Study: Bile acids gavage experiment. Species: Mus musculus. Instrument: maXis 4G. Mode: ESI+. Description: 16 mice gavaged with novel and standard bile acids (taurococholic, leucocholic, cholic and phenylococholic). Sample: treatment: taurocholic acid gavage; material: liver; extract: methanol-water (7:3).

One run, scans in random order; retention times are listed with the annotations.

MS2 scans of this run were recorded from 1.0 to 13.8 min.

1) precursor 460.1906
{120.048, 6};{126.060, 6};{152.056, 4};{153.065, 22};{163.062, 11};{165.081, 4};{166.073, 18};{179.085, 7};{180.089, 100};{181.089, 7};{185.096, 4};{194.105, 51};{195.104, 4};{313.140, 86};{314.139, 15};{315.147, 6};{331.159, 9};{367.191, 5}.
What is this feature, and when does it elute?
Best structure, with high confidence: 5-methyltetrahydrofolic acid, CN1c2c(nc(N)[nH]c2=O)NCC1CNc1ccc(C(=O)NC(CCC(=O)O)C(=O)O)cc1 (C20H25N7O6, [M+H]+). Class: Pteridines and derivatives. Confidence 0.93. It comes off at 2.6 min.
Chance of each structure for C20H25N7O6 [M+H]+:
- 5-methyltetrahydrofolic acid, CN1c2c(nc(N)[nH]c2=O)NCC1CNc1ccc(C(=O)NC(CCC(=O)O)C(=O)O)cc1: 0.93
- none of these: 0.07
Fragment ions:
- 153.065 = C7H9N2O2+
- 163.062 = C7H7N4O+
- 166.073 = C6H8N5O+
- 179.085 = C14H11+
- 180.089 = C7H10N5O+ (piece *C1CNc2nc(N)[nH]c(=O)c2N1C)
- 185.096 = C13H13O+
- 194.105 = C8H12N5O+ (piece *CC1CNc2nc(N)[nH]c(=O)c2N1C)
- 367.191 = C19H23N6O2+ loss of CH3NO4

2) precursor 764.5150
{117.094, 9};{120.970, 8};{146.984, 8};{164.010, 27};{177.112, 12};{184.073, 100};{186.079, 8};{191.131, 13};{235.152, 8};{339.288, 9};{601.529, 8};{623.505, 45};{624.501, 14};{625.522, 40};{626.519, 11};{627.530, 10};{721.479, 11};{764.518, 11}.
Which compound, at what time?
Composition C41H76NNaO8P+; not identified further. Class: Glycerophospholipids. Confidence 0.98. It comes off at 9.4 min.
Fragment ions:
- 146.984 = C4H4O4P+
- 164.010 = C2H8NNaO4P+
- 191.131 = C12H17NO+•
- 626.519 = C40H68NO4+ loss of CH8NaO4P
- 721.479 = C39H71NaO8P+ loss of C2H5N
- 764.518 = C41H76NNaO8P+ precursor

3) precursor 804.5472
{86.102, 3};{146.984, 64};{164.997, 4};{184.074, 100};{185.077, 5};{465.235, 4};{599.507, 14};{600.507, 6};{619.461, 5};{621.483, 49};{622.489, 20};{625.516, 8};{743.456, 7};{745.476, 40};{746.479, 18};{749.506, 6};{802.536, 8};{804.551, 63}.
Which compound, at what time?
Composition C44H80NNaO8P+; not identified further. Class: Glycerophospholipids. Confidence 0.98. It comes off at 8.7 min.
Fragment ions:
- 146.984 = C4H4O4P+
- 600.507 = C33H72NNaO4P+
- 745.476 = C41H71NaO8P+ loss of C3H9N
- 749.506 = C41H75NaO8P+ loss of C3H5N
- 804.551 = C44H80NNaO8P+ precursor

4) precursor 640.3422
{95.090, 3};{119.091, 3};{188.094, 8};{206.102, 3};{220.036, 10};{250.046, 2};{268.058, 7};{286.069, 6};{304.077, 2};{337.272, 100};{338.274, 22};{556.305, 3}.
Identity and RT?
Composition C29H55NO12P+; not identified further. Class: Glycerophospholipids. Confidence 1.00. It comes off at 6.1 min.
Fragment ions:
- 220.036 = C7H11NO5P+
- 268.058 = C8H15NO7P+
- 286.069 = C8H17NO8P+
- 337.272 = C21H37O3+

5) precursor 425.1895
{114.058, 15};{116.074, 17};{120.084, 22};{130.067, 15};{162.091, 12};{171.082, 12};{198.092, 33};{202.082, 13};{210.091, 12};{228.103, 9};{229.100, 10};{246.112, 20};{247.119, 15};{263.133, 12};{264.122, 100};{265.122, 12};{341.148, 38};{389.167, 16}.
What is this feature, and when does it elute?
Ion C20H29N2O8+, likely [M+H]+ of C20H28N2O8; structure open. Class: Carboxylic acids and derivatives. Confidence 0.96. It comes off at 3.1 min.
Chance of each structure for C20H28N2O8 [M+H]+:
- O=C(CNC(Cc1ccccc1)C(=O)N1CCCC1C(=O)O)C(O)C(O)C(O)CO (in silico): 0.19
- O=C(O)C1CCCN1C(=O)C(Cc1ccccc1)NCC1(O)OC(CO)C(O)C1O (in silico): 0.04
- none of these: 0.77
Fragment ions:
- 162.091 = C10H12NO+
- 171.082 = C12H11O+
- 198.092 = C13H12NO+
- 210.091 = C14H12NO+
- 228.103 = C14H14NO2+ loss of C6H15NO6
- 229.100 = C18H13+ loss of C2H16N2O8
- 246.112 = C14H16NO3+ loss of C6H13NO5
- 247.119 = C11H19O6+ loss of C9H10N2O2
- 341.148 = C19H21N2O4+ loss of CH8O4

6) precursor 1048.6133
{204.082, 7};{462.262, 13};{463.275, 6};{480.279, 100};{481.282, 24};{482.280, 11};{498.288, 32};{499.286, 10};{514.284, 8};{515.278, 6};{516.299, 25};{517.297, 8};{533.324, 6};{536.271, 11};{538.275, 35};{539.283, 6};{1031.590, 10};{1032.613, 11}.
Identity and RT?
Composition C52H94N3O14S2+; not identified further. This ion alone may not settle the call. Confidence 0.92. It comes off at 4.4 min.
Fragment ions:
- 204.082 = C15H10N+
- 1031.590 = C52H91N2O14S2+ loss of NH3

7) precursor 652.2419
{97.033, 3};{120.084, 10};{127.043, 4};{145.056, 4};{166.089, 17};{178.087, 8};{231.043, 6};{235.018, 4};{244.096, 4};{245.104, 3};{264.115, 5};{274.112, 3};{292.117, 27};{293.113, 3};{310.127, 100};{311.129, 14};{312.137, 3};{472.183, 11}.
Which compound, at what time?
Ion C27H42NO17+, likely [M+H]+ of C27H41NO17; structure open. Confidence 0.95. It comes off at 1.2 min.
Fragment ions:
- 178.087 = C10H12NO2+
- 244.096 = C14H14NO3+
- 292.117 = C15H18NO5+
- 310.127 = C15H20NO6+
- 472.183 = C21H30NO11+ loss of C6H12O6

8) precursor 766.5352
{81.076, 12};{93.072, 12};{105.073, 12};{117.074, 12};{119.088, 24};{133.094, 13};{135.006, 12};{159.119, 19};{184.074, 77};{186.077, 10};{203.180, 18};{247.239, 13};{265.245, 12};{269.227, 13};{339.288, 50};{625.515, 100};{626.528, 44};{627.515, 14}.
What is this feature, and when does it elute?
Composition C43H77NO8P+; not identified further. Class: Glycerophospholipids. Confidence 1.00. It comes off at 8.4 min.
Fragment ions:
- 184.074 = C5H15NO4P+
- 203.180 = C15H23+
- 269.227 = C20H29+
- 339.288 = C21H39O3+
- 626.528 = C37H73NO4P+ loss of C6H4O4

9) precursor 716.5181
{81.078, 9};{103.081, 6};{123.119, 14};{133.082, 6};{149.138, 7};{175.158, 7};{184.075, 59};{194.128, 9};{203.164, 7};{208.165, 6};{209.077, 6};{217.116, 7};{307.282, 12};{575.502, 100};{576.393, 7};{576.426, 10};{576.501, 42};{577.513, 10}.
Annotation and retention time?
Composition C39H75NO8P+; not identified further. Class: Glycerophospholipids. Confidence 1.00. It comes off at 9.3 min.
Fragment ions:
- 203.164 = C11H23O3+
- 575.502 = C37H67O4+ loss of C2H8NO4P
- 576.501 = C36H66NO4+ loss of C3H9O4P

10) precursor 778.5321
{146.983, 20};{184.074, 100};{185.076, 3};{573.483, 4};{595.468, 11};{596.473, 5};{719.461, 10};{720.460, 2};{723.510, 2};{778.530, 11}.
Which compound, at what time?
[M+H]+ of PC 36:6, C44H76NO8P. Confidence 0.99. It comes off at 8.8 min.
Fragment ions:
- 146.983 = C4H4O4P+
- 184.074 = C5H15NO4P+
- 719.461 = C41H68O8P+ loss of C3H9N
- 778.530 = C44H77NO8P+ precursor

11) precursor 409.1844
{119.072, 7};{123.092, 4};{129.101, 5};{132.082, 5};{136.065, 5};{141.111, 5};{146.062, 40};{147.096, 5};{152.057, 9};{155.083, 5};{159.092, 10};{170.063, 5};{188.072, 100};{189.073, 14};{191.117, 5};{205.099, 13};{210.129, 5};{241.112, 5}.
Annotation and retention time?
Composition C22H25N4O4+; not identified further. Class: Indoles and derivatives. Confidence 0.99. It comes off at 2.4 min.
Chance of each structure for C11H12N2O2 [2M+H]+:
- Tryptophan, NC(Cc1c[nH]c2ccccc12)C(=O)O: 0.30
- none of these: 0.70
Fragment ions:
- 123.092 = C7H11N2+
- 129.101 = C6H13N2O+
- 132.082 = C9H10N+
- 155.083 = C7H11N2O2+
- 159.092 = C10H11N2+
- 188.072 = C11H10NO2+
- 191.117 = C11H15N2O+
- 205.099 = C11H13N2O2+
- 210.129 = C15H16N+ loss of C7H9N3O4

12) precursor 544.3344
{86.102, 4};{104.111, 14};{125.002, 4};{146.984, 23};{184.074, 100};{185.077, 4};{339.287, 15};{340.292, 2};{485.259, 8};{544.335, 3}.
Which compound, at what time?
Composition C26H52NNaO7P+; not identified further. Class: Glycerophospholipids. Confidence 0.95. It comes off at 6.7 min.
Fragment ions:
- 146.984 = C4H4O4P+
- 339.287 = C19H40NaO3+
- 544.335 = C26H52NNaO7P+ precursor

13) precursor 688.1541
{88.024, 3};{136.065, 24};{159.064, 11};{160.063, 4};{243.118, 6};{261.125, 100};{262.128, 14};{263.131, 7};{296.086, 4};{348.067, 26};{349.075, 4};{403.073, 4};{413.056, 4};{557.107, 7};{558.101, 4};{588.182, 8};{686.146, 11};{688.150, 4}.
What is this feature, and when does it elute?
Best structure, with high confidence: 3'-Dephosphocoenzyme A, CC(C)(COP(=O)(O)OP(=O)(O)OCC1OC(n2cnc3c(N)ncnc32)C(O)C1O)C(O)C(=O)NCCC(=O)NCCS (C21H35N7O13P2S, [M+H]+). Class: Purine nucleotides. Confidence 0.93. It comes off at 2.4 min.
Chance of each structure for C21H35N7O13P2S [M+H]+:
- 3'-Dephosphocoenzyme A, CC(C)(COP(=O)(O)OP(=O)(O)OCC1OC(n2cnc3c(N)ncnc32)C(O)C1O)C(O)C(=O)NCCC(=O)NCCS: 0.93
- none of these: 0.07

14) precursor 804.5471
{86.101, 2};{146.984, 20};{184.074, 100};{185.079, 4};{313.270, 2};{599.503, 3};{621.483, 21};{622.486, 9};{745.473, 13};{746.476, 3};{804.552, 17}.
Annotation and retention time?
[M+H]+ of PC 38:7, C46H78NO8P. Confidence 0.94. It comes off at 9.8 min.
Fragment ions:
- 146.984 = C4H4O4P+
- 184.074 = C5H15NO4P+
- 804.552 = C46H79NO8P+ precursor

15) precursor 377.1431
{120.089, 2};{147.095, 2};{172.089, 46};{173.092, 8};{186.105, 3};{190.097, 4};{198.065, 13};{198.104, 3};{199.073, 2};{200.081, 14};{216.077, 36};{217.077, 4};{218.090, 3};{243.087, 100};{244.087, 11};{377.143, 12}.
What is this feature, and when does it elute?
Formula C17H20N4O6, ion [M+H]+. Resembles Riboflavin (Cc1cc2nc3c(=O)[nH]c(=O)nc-3n(CC(O)C(O)C(O)CO)c2cc1C) but not peak for peak; possibly an isomer. (Organoheterocyclic compounds > Pteridines and derivatives). It comes off at 3.2 min.
Fragment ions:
- 172.089 = C12H12O+•
- 190.097 = C10H12N3O+ loss of C7H9NO5
- 198.065 = C11H8N3O+ loss of C6H13NO5
- 199.073 = C8H11N2O4+ loss of C9H10N2O2
- 200.081 = C8H12N2O4+•
- 216.077 = C11H10N3O2+ loss of C6H11NO4
- 217.077 = C15H9N2+ loss of C2H12N2O6
- 377.143 = C17H21N4O6+ precursor

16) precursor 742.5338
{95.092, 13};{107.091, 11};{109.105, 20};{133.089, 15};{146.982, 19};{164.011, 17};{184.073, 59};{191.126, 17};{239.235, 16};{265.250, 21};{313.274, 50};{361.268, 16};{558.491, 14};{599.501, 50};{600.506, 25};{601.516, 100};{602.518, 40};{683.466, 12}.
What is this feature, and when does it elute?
Composition C41H77NO8P+; not identified further. Class: Glycerophospholipids. Confidence 0.98. It comes off at 8.8 min.
Fragment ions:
- 164.011 = C4H7NO4P+
- 184.073 = C5H15NO4P+
- 313.274 = C19H37O3+
- 558.491 = C36H64NO3+ loss of C5H13O5P
- 601.516 = C39H69O4+ loss of C2H8NO4P
- 683.466 = C38H68O8P+ loss of C3H9N
